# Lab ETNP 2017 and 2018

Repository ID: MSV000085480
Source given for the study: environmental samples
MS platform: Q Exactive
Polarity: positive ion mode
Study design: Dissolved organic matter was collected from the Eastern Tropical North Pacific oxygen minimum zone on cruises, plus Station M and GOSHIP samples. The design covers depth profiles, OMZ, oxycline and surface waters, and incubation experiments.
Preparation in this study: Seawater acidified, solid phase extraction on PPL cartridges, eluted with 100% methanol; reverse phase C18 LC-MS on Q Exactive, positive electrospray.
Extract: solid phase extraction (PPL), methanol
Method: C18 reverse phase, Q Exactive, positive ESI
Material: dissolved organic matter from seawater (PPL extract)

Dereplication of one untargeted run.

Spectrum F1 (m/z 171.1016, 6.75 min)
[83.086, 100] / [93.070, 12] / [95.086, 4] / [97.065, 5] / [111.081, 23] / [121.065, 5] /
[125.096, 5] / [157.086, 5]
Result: Composition C9H15O3+; not identified further. Class: Lactones.
Peak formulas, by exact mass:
  m/z 157.086 C8H13O3+ (loss of CH2)
  m/z 125.096 C8H13O+ (loss of CH2O2)
  m/z 121.065 C8H9O+ (loss of CH6O2)
  m/z 111.081 C7H11O+ (loss of C2H4O2)
  m/z 97.065 C6H9O+ (loss of C3H6O2)
  m/z 95.086 C7H11+ (loss of C2H4O3)
  m/z 93.070 C7H9+ (loss of C2H6O3)
  m/z 83.086 C6H11+ (loss of C3H4O3)

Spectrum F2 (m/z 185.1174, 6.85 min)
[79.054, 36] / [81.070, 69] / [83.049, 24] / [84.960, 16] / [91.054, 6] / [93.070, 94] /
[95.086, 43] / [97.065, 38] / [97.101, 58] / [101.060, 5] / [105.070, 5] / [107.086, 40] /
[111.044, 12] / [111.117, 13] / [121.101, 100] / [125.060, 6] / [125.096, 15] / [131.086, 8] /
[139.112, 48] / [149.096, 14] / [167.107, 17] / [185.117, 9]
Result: Composition C10H17O3+; not identified further.
Peak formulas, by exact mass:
  m/z 185.117 C10H17O3+ (precursor)
  m/z 167.107 C10H15O2+ (loss of H2O)
  m/z 149.096 C10H13O+ (loss of 2 H2O)
  m/z 139.112 C9H15O+ (loss of CH2O2)
  m/z 131.086 C10H11+ (loss of 3 H2O)
  m/z 125.096 C8H13O+ (loss of C2H4O2)
  m/z 125.060 C7H9O2+ (loss of C3H8O)
  m/z 121.101 C9H13+ (loss of CH2O2 + H2O)
  m/z 111.117 C8H15+ (loss of C2H2O3)
  m/z 111.044 C6H7O2+ (loss of C4H10O)
  m/z 107.086 C8H11+ (loss of C2H6O3)
  m/z 105.070 C8H9+ (loss of C2H8O3)
  m/z 101.060 C5H9O2+ (loss of C5H8O)
  m/z 97.101 C7H13+ (loss of C3H4O3)
  m/z 97.065 C6H9O+ (loss of C4H8O2)
  m/z 95.086 C7H11+ (loss of C3H6O3)
  m/z 93.070 C7H9+ (loss of C3H8O3)
  m/z 91.054 C7H7+ (loss of C3H10O3)
  m/z 83.049 C5H7O+ (loss of C5H10O2)
  m/z 81.070 C6H9+ (loss of C4H8O3)
  m/z 79.054 C6H7+ (loss of C4H10O3)

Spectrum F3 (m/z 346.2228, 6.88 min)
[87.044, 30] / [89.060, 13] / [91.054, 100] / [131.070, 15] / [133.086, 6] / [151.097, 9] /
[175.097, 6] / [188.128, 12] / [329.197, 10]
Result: Composition C17H32NO6+; not identified further.
Peak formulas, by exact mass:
  m/z 329.197 C17H29O6+ (loss of NH3)
  m/z 188.128 C9H18NO3+ (loss of C8H14O3)
  m/z 175.097 C8H15O4+ (loss of C9H17NO2)
  m/z 151.097 C6H15O4+ (loss of C11H17NO2)
  m/z 133.086 C6H13O3+
  m/z 131.070 C6H11O3+
  m/z 91.054 C7H7+
  m/z 89.060 C4H9O2+
  m/z 87.044 C4H7O2+

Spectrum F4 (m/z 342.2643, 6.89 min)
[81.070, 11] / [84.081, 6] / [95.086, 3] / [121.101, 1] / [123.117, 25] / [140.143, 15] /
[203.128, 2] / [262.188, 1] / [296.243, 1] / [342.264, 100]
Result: Composition C19H36NO4+; not identified further. Class: Fatty Acyls.
Peak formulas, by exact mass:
  m/z 342.264 C19H36NO4+ (precursor)
  m/z 203.128 C10H19O4+ (loss of C9H17N)
  m/z 140.143 C9H18N+
  m/z 123.117 C9H15+
  m/z 121.101 C9H13+
  m/z 95.086 C7H11+
  m/z 84.081 C5H10N+
  m/z 81.070 C6H9+

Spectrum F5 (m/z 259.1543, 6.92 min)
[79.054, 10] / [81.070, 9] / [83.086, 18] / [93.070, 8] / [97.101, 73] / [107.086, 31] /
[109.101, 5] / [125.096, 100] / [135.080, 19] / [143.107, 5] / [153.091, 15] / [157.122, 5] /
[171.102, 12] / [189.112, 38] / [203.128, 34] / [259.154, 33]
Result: Composition C13H23O5+; not identified further.
Peak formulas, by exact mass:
  m/z 259.154 C13H23O5+ (precursor)
  m/z 203.128 C10H19O4+ (loss of C3H4O)
  m/z 189.112 C9H17O4+ (loss of C4H6O)
  m/z 171.102 C9H15O3+ (loss of C4H8O2)
  m/z 157.122 C9H17O2+ (loss of C4H6O3)
  m/z 153.091 C9H13O2+ (loss of C4H10O3)
  m/z 143.107 C8H15O2+ (loss of C5H8O3)
  m/z 135.080 C9H11O+ (loss of C4H12O4)
  m/z 125.096 C8H13O+ (loss of C5H10O4)
  m/z 109.101 C8H13+ (loss of C5H10O5)
  m/z 107.086 C8H11+ (loss of C5H12O5)
  m/z 97.101 C7H13+ (loss of C6H10O5)
  m/z 93.070 C7H9+ (loss of C6H14O5)
  m/z 83.086 C6H11+ (loss of C7H12O5)
  m/z 81.070 C6H9+ (loss of C7H14O5)
  m/z 79.054 C6H7+ (loss of C7H16O5)

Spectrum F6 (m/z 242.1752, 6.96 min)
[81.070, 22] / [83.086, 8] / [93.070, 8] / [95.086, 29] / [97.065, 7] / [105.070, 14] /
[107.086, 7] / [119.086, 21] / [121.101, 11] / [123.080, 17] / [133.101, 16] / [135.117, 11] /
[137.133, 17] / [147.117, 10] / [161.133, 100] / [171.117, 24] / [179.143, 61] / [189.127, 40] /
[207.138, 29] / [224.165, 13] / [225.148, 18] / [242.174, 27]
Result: Composition C13H24NO3+; not identified further.
Peak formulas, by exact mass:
  m/z 242.174 C13H24NO3+ (precursor)
  m/z 225.148 C13H21O3+ (loss of NH3)
  m/z 224.165 C13H22NO2+ (loss of H2O)
  m/z 207.138 C13H19O2+ (loss of H2O + NH3)
  m/z 189.127 C13H17O+ (loss of 2 H2O + NH3)
  m/z 179.143 C12H19O+ (loss of CH5NO2)
  m/z 171.117 C13H15+ (loss of H9NO3)
  m/z 161.133 C12H17+ (loss of CH7NO3)
  m/z 147.117 C11H15+ (loss of C2H9NO3)
  m/z 137.133 C10H17+ (loss of C3H7NO3)
  m/z 135.117 C10H15+ (loss of C3H9NO3)
  m/z 133.101 C10H13+ (loss of C3H11NO3)
  m/z 123.080 C8H11O+ (loss of C5H13NO2)
  m/z 121.101 C9H13+ (loss of C4H11NO3)
  m/z 119.086 C9H11+ (loss of C4H13NO3)
  m/z 107.086 C8H11+ (loss of C5H13NO3)
  m/z 105.070 C8H9+ (loss of C5H15NO3)
  m/z 97.065 C6H9O+ (loss of C7H15NO2)
  m/z 95.086 C7H11+ (loss of C6H13NO3)
  m/z 93.070 C7H9+ (loss of C6H15NO3)
  m/z 83.086 C6H11+ (loss of C7H13NO3)
  m/z 81.070 C6H9+ (loss of C7H15NO3)

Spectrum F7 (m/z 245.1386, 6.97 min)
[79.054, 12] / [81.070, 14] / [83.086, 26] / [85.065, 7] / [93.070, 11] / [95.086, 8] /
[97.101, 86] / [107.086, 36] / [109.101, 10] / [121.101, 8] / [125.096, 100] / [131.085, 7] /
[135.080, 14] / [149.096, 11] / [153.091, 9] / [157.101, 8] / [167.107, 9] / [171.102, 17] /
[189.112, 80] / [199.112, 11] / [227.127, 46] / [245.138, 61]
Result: Composition C12H21O5+; not identified further.
Peak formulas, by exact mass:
  m/z 245.138 C12H21O5+ (precursor)
  m/z 227.127 C12H19O4+ (loss of H2O)
  m/z 189.112 C9H17O4+ (loss of C3H4O)
  m/z 171.102 C9H15O3+ (loss of C3H6O2)
  m/z 167.107 C10H15O2+ (loss of C2H6O3)
  m/z 153.091 C9H13O2+ (loss of C3H8O3)
  m/z 149.096 C10H13O+ (loss of C2H8O4)
  m/z 135.080 C9H11O+ (loss of C3H10O4)
  m/z 131.085 C10H11+ (loss of C2H10O5)
  m/z 125.096 C8H13O+ (loss of C4H8O4)
  m/z 121.101 C9H13+ (loss of C3H8O5)
  m/z 109.101 C8H13+ (loss of C4H8O5)
  m/z 107.086 C8H11+ (loss of C4H10O5)
  m/z 97.101 C7H13+ (loss of C5H8O5)
  m/z 95.086 C7H11+ (loss of C5H10O5)
  m/z 93.070 C7H9+ (loss of C5H12O5)
  m/z 85.065 C5H9O+ (loss of C7H12O4)
  m/z 83.086 C6H11+ (loss of C6H10O5)
  m/z 81.070 C6H9+ (loss of C6H12O5)
  m/z 79.054 C6H7+ (loss of C6H14O5)

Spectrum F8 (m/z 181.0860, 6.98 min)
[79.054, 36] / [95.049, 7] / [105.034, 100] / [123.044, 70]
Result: C10H13O3+; most likely C10H12O3 as [M+H]+. No structure assigned. Class: Benzene and substituted derivatives.
Peak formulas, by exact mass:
  m/z 123.044 C7H7O2+ (loss of C3H6O)
  m/z 105.034 C7H5O+ (loss of C3H8O2)
  m/z 95.049 C6H7O+ (loss of C4H6O2)
  m/z 79.054 C6H7+ (loss of C4H6O3)
Candidates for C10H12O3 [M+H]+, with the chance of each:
  2-hydroxypropyl benzoate, CC(O)COC(=O)c1ccccc1 (0.28)
  1-hydroxypropan-2-yl benzoate, CC(CO)OC(=O)c1ccccc1 (0.16)
  3-hydroxypropyl benzoate, O=C(OCCCO)c1ccccc1 (0.05)
  something else (0.51)

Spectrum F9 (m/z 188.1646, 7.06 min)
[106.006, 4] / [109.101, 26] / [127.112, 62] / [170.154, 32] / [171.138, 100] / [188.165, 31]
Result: Composition C10H22NO2+; not identified further.
Peak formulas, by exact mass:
  m/z 188.165 C10H22NO2+ (precursor)
  m/z 171.138 C10H19O2+ (loss of NH3)
  m/z 170.154 C10H20NO+ (loss of H2O)
  m/z 127.112 C8H15O+ (loss of C2H7NO)
  m/z 109.101 C8H13+ (loss of C2H9NO2)

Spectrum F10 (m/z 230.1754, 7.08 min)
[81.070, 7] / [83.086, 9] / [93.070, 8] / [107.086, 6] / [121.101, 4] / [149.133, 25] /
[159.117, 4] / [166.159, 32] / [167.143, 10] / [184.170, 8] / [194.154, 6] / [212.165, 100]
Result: C12H24NO3+; most likely C12H23NO3 as [M+H]+. No structure assigned. Class: Fatty Acyls.
Peak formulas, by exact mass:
  m/z 212.165 C12H22NO2+ (loss of H2O)
  m/z 194.154 C12H20NO+ (loss of 2 H2O)
  m/z 184.170 C11H22NO+ (loss of CH2O2)
  m/z 167.143 C11H19O+ (loss of CH5NO2)
  m/z 166.159 C11H20N+ (loss of CH2O2 + H2O)
  m/z 159.117 C12H15+ (loss of H9NO3)
  m/z 149.133 C11H17+ (loss of CH7NO3)
  m/z 121.101 C9H13+ (loss of C3H11NO3)
  m/z 107.086 C8H11+ (loss of C4H13NO3)
  m/z 93.070 C7H9+ (loss of C5H15NO3)
  m/z 83.086 C6H11+ (loss of C6H13NO3)
  m/z 81.070 C6H9+ (loss of C6H15NO3)
Candidates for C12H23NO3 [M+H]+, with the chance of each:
  12-amino-12-oxododecanoic acid, NC(=O)CCCCCCCCCCC(=O)O (in silico) (0.21)
  something else (0.79)

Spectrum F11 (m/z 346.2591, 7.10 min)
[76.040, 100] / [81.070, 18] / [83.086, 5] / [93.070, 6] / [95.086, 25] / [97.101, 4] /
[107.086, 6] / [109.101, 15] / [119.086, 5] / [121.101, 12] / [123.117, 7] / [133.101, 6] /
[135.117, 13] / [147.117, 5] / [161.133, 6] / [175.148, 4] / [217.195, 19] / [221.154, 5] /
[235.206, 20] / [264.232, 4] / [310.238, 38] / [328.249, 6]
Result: C18H36NO5+; most likely C18H35NO5 as [M+H]+. No structure assigned. Class: Carboxylic acids and derivatives.
Peak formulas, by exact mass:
  m/z 328.249 C18H34NO4+ (loss of H2O)
  m/z 310.238 C18H32NO3+ (loss of 2 H2O)
  m/z 264.232 C17H30NO+ (loss of CH6O4)
  m/z 235.206 C16H27O+ (loss of C2H9NO4)
  m/z 217.195 C16H25+ (loss of C2H11NO5)
  m/z 175.148 C13H19+ (loss of C5H17NO5)
  m/z 161.133 C12H17+ (loss of C6H19NO5)
  m/z 147.117 C11H15+ (loss of C7H21NO5)
  m/z 135.117 C10H15+
  m/z 133.101 C10H13+
  m/z 123.117 C9H15+
  m/z 121.101 C9H13+
  m/z 119.086 C9H11+
  m/z 109.101 C8H13+
  m/z 107.086 C8H11+
  m/z 97.101 C7H13+
  m/z 95.086 C7H11+
  m/z 93.070 C7H9+
  m/z 83.086 C6H11+
  m/z 81.070 C6H9+
  m/z 76.040 C2H6NO2+

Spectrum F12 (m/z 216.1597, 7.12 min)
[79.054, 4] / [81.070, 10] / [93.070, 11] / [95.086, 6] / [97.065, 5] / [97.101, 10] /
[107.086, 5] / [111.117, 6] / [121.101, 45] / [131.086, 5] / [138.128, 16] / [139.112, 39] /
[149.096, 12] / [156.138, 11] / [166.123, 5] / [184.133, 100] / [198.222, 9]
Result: C11H22NO3+; most likely C11H21NO3 as [M+H]+. No structure assigned. Class: Fatty Acyls.
Peak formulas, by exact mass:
  m/z 184.133 C10H18NO2+ (loss of CH4O)
  m/z 166.123 C10H16NO+ (loss of CH6O2)
  m/z 156.138 C9H18NO+ (loss of C2H4O2)
  m/z 149.096 C10H13O+ (loss of CH9NO2)
  m/z 139.112 C9H15O+ (loss of C2H7NO2)
  m/z 138.128 C9H16N+ (loss of C2H6O3)
  m/z 131.086 C10H11+ (loss of CH11NO3)
  m/z 121.101 C9H13+ (loss of C2H9NO3)
  m/z 111.117 C8H15+ (loss of C3H7NO3)
  m/z 107.086 C8H11+ (loss of C3H11NO3)
  m/z 97.101 C7H13+ (loss of C4H9NO3)
  m/z 97.065 C6H9O+ (loss of C5H13NO2)
  m/z 95.086 C7H11+ (loss of C4H11NO3)
  m/z 93.070 C7H9+ (loss of C4H13NO3)
  m/z 81.070 C6H9+ (loss of C5H13NO3)
  m/z 79.054 C6H7+ (loss of C5H15NO3)

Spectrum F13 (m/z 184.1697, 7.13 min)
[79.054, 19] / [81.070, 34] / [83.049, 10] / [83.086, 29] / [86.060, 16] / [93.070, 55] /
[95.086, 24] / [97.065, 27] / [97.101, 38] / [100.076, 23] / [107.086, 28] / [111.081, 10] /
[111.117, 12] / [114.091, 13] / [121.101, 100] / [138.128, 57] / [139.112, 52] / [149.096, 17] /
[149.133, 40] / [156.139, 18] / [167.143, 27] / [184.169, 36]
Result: Composition C11H22NO+; not identified further.
Peak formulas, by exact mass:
  m/z 184.169 C11H22NO+ (precursor)
  m/z 167.143 C11H19O+ (loss of NH3)
  m/z 156.139 C9H18NO+ (loss of C2H4)
  m/z 149.133 C11H17+ (loss of H2O + NH3)
  m/z 139.112 C9H15O+ (loss of C2H7N)
  m/z 138.128 C9H16N+ (loss of C2H6O)
  m/z 121.101 C9H13+ (loss of C2H9NO)
  m/z 114.091 C6H12NO+ (loss of C5H10)
  m/z 111.117 C8H15+ (loss of C3H7NO)
  m/z 111.081 C7H11O+ (loss of C4H11N)
  m/z 107.086 C8H11+ (loss of C3H11NO)
  m/z 100.076 C5H10NO+ (loss of C6H12)
  m/z 97.101 C7H13+ (loss of C4H9NO)
  m/z 97.065 C6H9O+ (loss of C5H13N)
  m/z 95.086 C7H11+ (loss of C4H11NO)
  m/z 93.070 C7H9+ (loss of C4H13NO)
  m/z 86.060 C4H8NO+ (loss of C7H14)
  m/z 83.086 C6H11+ (loss of C5H11NO)
  m/z 83.049 C5H7O+ (loss of C6H15N)
  m/z 81.070 C6H9+ (loss of C5H13NO)
  m/z 79.054 C6H7+ (loss of C5H15NO)

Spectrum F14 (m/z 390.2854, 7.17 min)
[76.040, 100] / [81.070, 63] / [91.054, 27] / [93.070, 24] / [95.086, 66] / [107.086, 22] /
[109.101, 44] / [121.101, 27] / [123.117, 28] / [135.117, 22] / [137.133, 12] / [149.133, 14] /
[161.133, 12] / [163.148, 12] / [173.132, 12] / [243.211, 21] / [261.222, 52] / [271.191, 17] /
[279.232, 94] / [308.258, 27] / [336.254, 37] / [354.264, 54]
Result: C20H40NO6+; most likely C20H39NO6 as [M+H]+. No structure assigned. Class: Carboxylic acids and derivatives.
Peak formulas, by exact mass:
  m/z 354.264 C20H36NO4+ (loss of 2 H2O)
  m/z 336.254 C20H34NO3+ (loss of 3 H2O)
  m/z 308.258 C19H34NO2+ (loss of CH6O4)
  m/z 279.232 C18H31O2+ (loss of C2H9NO4)
  m/z 271.191 C15H27O4+ (loss of C5H13NO2)
  m/z 261.222 C18H29O+ (loss of C2H11NO5)
  m/z 243.211 C18H27+ (loss of C2H13NO6)
  m/z 173.132 C13H17+
  m/z 163.148 C12H19+
  m/z 161.133 C12H17+
  m/z 149.133 C11H17+
  m/z 137.133 C10H17+
  m/z 135.117 C10H15+
  m/z 123.117 C9H15+
  m/z 121.101 C9H13+
  m/z 109.101 C8H13+
  m/z 107.086 C8H11+
  m/z 95.086 C7H11+
  m/z 93.070 C7H9+
  m/z 91.054 C7H7+
  m/z 81.070 C6H9+
  m/z 76.040 C2H6NO2+
Candidates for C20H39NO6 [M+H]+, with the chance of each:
  O=C(O)CNC(=O)CCCCCCCC(O)C(O)CCCCCCCCO (in silico) (0.12)
  something else (0.88)

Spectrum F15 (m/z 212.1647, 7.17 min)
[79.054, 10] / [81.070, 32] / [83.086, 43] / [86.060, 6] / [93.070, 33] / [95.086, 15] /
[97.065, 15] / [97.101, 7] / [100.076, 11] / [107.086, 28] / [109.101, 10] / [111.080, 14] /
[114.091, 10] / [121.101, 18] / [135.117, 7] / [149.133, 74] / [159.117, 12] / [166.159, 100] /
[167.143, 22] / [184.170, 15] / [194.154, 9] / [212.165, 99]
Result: Composition C12H22NO2+; not identified further.
Peak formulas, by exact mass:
  m/z 212.165 C12H22NO2+ (precursor)
  m/z 194.154 C12H20NO+ (loss of H2O)
  m/z 184.170 C11H22NO+ (loss of CO)
  m/z 167.143 C11H19O+ (loss of CH3NO)
  m/z 166.159 C11H20N+ (loss of CH2O2)
  m/z 159.117 C12H15+ (loss of 2 H2O + NH3)
  m/z 149.133 C11H17+ (loss of CH5NO2)
  m/z 135.117 C10H15+ (loss of C2H7NO2)
  m/z 121.101 C9H13+ (loss of C3H9NO2)
  m/z 114.091 C6H12NO+ (loss of C6H10O)
  m/z 111.080 C7H11O+ (loss of C5H11NO)
  m/z 109.101 C8H13+ (loss of C4H9NO2)
  m/z 107.086 C8H11+ (loss of C4H11NO2)
  m/z 100.076 C5H10NO+ (loss of C7H12O)
  m/z 97.101 C7H13+ (loss of C5H9NO2)
  m/z 97.065 C6H9O+ (loss of C6H13NO)
  m/z 95.086 C7H11+ (loss of C5H11NO2)
  m/z 93.070 C7H9+ (loss of C5H13NO2)
  m/z 86.060 C4H8NO+ (loss of C8H14O)
  m/z 83.086 C6H11+ (loss of C6H11NO2)
  m/z 81.070 C6H9+ (loss of C6H13NO2)
  m/z 79.054 C6H7+ (loss of C6H15NO2)

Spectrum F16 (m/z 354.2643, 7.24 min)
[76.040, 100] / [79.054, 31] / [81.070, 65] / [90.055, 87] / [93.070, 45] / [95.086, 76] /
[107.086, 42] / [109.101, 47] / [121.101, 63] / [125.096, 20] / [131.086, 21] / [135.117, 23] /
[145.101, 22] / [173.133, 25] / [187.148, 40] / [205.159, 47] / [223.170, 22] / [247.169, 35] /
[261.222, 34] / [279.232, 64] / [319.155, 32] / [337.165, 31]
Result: Composition C20H36NO4+; not identified further. This ion alone may not settle the call.
Peak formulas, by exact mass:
  m/z 279.232 C18H31O2+ (loss of C2H5NO2)
  m/z 261.222 C18H29O+ (loss of C2H7NO3)
  m/z 223.170 C14H23O2+ (loss of C6H13NO2)
  m/z 205.159 C14H21O+ (loss of C6H15NO3)
  m/z 187.148 C14H19+ (loss of C6H17NO4)
  m/z 173.133 C13H17+ (loss of C7H19NO4)
  m/z 145.101 C11H13+
  m/z 135.117 C10H15+
  m/z 131.086 C10H11+
  m/z 125.096 C8H13O+
  m/z 121.101 C9H13+
  m/z 109.101 C8H13+
  m/z 107.086 C8H11+
  m/z 95.086 C7H11+
  m/z 93.070 C7H9+
  m/z 90.055 C3H8NO2+
  m/z 81.070 C6H9+
  m/z 79.054 C6H7+
  m/z 76.040 C2H6NO2+

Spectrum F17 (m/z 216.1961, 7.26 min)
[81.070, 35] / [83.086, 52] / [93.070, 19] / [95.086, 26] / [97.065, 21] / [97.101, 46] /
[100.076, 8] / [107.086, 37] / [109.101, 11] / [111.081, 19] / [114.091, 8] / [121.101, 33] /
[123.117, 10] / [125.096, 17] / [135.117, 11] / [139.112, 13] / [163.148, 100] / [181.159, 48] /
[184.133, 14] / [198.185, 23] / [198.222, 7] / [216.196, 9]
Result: Composition C12H26NO2+; not identified further.
Peak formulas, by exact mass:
  m/z 216.196 C12H26NO2+ (precursor)
  m/z 198.185 C12H24NO+ (loss of H2O)
  m/z 181.159 C12H21O+ (loss of H2O + NH3)
  m/z 163.148 C12H19+ (loss of 2 H2O + NH3)
  m/z 139.112 C9H15O+ (loss of C3H11NO)
  m/z 135.117 C10H15+ (loss of C2H11NO2)
  m/z 123.117 C9H15+ (loss of C3H11NO2)
  m/z 121.101 C9H13+ (loss of C3H13NO2)
  m/z 114.091 C6H12NO+ (loss of C6H14O)
  m/z 111.081 C7H11O+ (loss of C5H15NO)
  m/z 109.101 C8H13+ (loss of C4H13NO2)
  m/z 107.086 C8H11+ (loss of C4H15NO2)
  m/z 100.076 C5H10NO+ (loss of C7H16O)
  m/z 97.101 C7H13+ (loss of C5H13NO2)
  m/z 97.065 C6H9O+ (loss of C6H17NO)
  m/z 95.086 C7H11+ (loss of C5H15NO2)
  m/z 93.070 C7H9+ (loss of C5H17NO2)
  m/z 83.086 C6H11+ (loss of C6H15NO2)
  m/z 81.070 C6H9+ (loss of C6H17NO2)

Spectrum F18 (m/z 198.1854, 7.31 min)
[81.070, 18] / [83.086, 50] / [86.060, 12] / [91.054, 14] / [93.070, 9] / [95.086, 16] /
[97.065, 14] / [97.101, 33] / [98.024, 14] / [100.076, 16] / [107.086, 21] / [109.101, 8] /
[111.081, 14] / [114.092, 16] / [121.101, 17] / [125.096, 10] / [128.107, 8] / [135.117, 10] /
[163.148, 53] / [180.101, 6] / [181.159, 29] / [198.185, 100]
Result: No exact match. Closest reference: 3-hydroxylauric acid, CCCCCCCCCC(O)CC(=O)O ([M+H-H2O]+ 199.1693), shifted by -0.9840 (+HN -O). 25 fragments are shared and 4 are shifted. That gives C12H24NO+. Likely change: O replaced by NH (such as acid to amide). The link is tentative. May be an in-source fragment of F17.
Peak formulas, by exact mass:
  m/z 198.185 C12H24NO+ (precursor)
  m/z 181.159 C12H21O+ (loss of NH3)
  m/z 163.148 C12H19+ (loss of H2O + NH3)
  m/z 135.117 C10H15+ (loss of C2H9NO)
  m/z 128.107 C7H14NO+ (loss of C5H10)
  m/z 125.096 C8H13O+ (loss of C4H11N)
  m/z 121.101 C9H13+ (loss of C3H11NO)
  m/z 114.092 C6H12NO+ (loss of C6H12)
  m/z 111.081 C7H11O+ (loss of C5H13N)
  m/z 109.101 C8H13+ (loss of C4H11NO)
  m/z 107.086 C8H11+ (loss of C4H13NO)
  m/z 100.076 C5H10NO+ (loss of C7H14)
  m/z 97.101 C7H13+ (loss of C5H11NO)
  m/z 97.065 C6H9O+ (loss of C6H15N)
  m/z 95.086 C7H11+ (loss of C5H13NO)
  m/z 93.070 C7H9+ (loss of C5H15NO)
  m/z 86.060 C4H8NO+ (loss of C8H16)
  m/z 83.086 C6H11+ (loss of C6H13NO)
  m/z 81.070 C6H9+ (loss of C6H15NO)

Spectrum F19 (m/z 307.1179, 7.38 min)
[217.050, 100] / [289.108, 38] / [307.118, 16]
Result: C16H19O6+; most likely C16H18O6 as [M+H]+. No structure assigned.
Peak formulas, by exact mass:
  m/z 307.118 C16H19O6+ (precursor)
  m/z 289.108 C16H17O5+ (loss of H2O)
  m/z 217.050 C12H9O4+ (loss of C4H10O2)

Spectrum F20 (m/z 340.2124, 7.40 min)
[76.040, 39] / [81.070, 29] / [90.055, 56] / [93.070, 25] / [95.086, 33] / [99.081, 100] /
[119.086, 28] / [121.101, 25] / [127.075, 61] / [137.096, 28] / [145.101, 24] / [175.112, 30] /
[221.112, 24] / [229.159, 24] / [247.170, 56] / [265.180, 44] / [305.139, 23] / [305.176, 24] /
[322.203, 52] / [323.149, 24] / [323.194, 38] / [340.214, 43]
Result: Composition C18H30NO5+; not identified further.
Peak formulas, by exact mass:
  m/z 340.214 C18H30NO5+ (precursor)
  m/z 322.203 C18H28NO4+ (loss of H2O)
  m/z 265.180 C16H25O3+ (loss of C2H5NO2)
  m/z 247.170 C16H23O2+ (loss of C2H7NO3)
  m/z 229.159 C16H21O+ (loss of C2H9NO4)
  m/z 175.112 C12H15O+ (loss of C6H15NO4)
  m/z 145.101 C11H13+ (loss of C7H17NO5)
  m/z 137.096 C9H13O+
  m/z 127.075 C7H11O2+
  m/z 121.101 C9H13+
  m/z 119.086 C9H11+
  m/z 99.081 C6H11O+
  m/z 95.086 C7H11+
  m/z 93.070 C7H9+
  m/z 90.055 C3H8NO2+
  m/z 81.070 C6H9+
  m/z 76.040 C2H6NO2+

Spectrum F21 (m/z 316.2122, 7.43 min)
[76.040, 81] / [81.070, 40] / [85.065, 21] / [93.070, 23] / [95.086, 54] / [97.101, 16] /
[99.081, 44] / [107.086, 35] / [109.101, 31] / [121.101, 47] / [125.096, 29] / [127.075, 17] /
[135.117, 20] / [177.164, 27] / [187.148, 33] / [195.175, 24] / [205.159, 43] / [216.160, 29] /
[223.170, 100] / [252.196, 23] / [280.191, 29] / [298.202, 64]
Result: Composition C16H30NO5+; not identified further. Class: Carboxylic acids and derivatives.
Peak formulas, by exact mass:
  m/z 298.202 C16H28NO4+ (loss of H2O)
  m/z 280.191 C16H26NO3+ (loss of 2 H2O)
  m/z 252.196 C15H26NO2+ (loss of CH2O2 + H2O)
  m/z 223.170 C14H23O2+ (loss of C2H7NO3)
  m/z 216.160 C11H22NO3+ (loss of C5H8O2)
  m/z 205.159 C14H21O+ (loss of C2H9NO4)
  m/z 195.175 C13H23O+ (loss of C3H7NO4)
  m/z 187.148 C14H19+ (loss of C2H11NO5)
  m/z 177.164 C13H21+ (loss of C3H9NO5)
  m/z 135.117 C10H15+ (loss of C6H15NO5)
  m/z 127.075 C7H11O2+ (loss of C9H19NO3)
  m/z 125.096 C8H13O+ (loss of C8H17NO4)
  m/z 121.101 C9H13+ (loss of C7H17NO5)
  m/z 109.101 C8H13+
  m/z 107.086 C8H11+
  m/z 99.081 C6H11O+
  m/z 97.101 C7H13+
  m/z 95.086 C7H11+
  m/z 93.070 C7H9+
  m/z 85.065 C5H9O+
  m/z 81.070 C6H9+
  m/z 76.040 C2H6NO2+

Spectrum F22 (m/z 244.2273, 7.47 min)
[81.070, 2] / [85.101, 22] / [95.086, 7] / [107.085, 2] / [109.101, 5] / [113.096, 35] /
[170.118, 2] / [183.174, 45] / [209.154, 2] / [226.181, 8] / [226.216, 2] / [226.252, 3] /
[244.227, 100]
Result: Composition C14H30NO2+; not identified further.
Peak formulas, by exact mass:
  m/z 244.227 C14H30NO2+ (precursor)
  m/z 226.216 C14H28NO+ (loss of H2O)
  m/z 183.174 C12H23O+ (loss of C2H7NO)
  m/z 113.096 C7H13O+ (loss of C7H17NO)
  m/z 109.101 C8H13+ (loss of C6H17NO2)
  m/z 107.085 C8H11+ (loss of C6H19NO2)
  m/z 95.086 C7H11+ (loss of C7H19NO2)
  m/z 85.101 C6H13+ (loss of C8H17NO2)
  m/z 81.070 C6H9+ (loss of C8H21NO2)

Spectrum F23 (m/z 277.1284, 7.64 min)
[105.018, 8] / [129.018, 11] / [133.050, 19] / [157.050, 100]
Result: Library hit: Triethyl citrate; C12H20O7; [M+H]+; CCOC(=O)CC(O)(CC(=O)OCC)C(=O)OCC. (Carboxylic acids and derivatives).
Peak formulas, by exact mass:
  m/z 157.050 C7H9O4+ (loss of C5H12O3)
  m/z 133.050 C5H9O4+ (loss of C7H12O3)
  m/z 129.018 C5H5O4+ (loss of C7H16O3)
  m/z 105.018 C3H5O4+ (loss of C9H16O3)

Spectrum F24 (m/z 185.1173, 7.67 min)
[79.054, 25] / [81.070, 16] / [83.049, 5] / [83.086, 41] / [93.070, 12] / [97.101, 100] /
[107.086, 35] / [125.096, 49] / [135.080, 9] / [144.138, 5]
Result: Composition C10H17O3+; not identified further.
Peak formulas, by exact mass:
  m/z 135.080 C9H11O+ (loss of CH6O2)
  m/z 125.096 C8H13O+ (loss of C2H4O2)
  m/z 107.086 C8H11+ (loss of C2H6O3)
  m/z 97.101 C7H13+ (loss of C3H4O3)
  m/z 93.070 C7H9+ (loss of C3H8O3)
  m/z 83.086 C6H11+ (loss of C4H6O3)
  m/z 83.049 C5H7O+ (loss of C5H10O2)
  m/z 81.070 C6H9+ (loss of C4H8O3)
  m/z 79.054 C6H7+ (loss of C4H10O3)

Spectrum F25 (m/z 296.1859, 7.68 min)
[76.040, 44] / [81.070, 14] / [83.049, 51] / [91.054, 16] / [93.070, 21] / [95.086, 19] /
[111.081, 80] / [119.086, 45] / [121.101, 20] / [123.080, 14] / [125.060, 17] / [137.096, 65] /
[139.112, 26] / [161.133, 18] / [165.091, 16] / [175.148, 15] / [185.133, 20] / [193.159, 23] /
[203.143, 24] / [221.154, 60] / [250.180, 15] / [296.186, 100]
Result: Composition C16H26NO4+; not identified further. Class: Carboxylic acids and derivatives.
Peak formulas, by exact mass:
  m/z 296.186 C16H26NO4+ (precursor)
  m/z 250.180 C15H24NO2+ (loss of CH2O2)
  m/z 221.154 C14H21O2+ (loss of C2H5NO2)
  m/z 203.143 C14H19O+ (loss of C2H7NO3)
  m/z 193.159 C13H21O+ (loss of C3H5NO3)
  m/z 185.133 C14H17+ (loss of C2H9NO4)
  m/z 175.148 C13H19+ (loss of C3H7NO4)
  m/z 165.091 C10H13O2+ (loss of C6H13NO2)
  m/z 161.133 C12H17+ (loss of C4H9NO4)
  m/z 139.112 C9H15O+ (loss of C7H11NO3)
  m/z 137.096 C9H13O+ (loss of C7H13NO3)
  m/z 125.060 C7H9O2+ (loss of C9H17NO2)
  m/z 123.080 C8H11O+ (loss of C8H15NO3)
  m/z 121.101 C9H13+ (loss of C7H13NO4)
  m/z 119.086 C9H11+ (loss of C7H15NO4)
  m/z 111.081 C7H11O+ (loss of C9H15NO3)
  m/z 95.086 C7H11+
  m/z 93.070 C7H9+
  m/z 91.054 C7H7+
  m/z 83.049 C5H7O+
  m/z 81.070 C6H9+
  m/z 76.040 C2H6NO2+
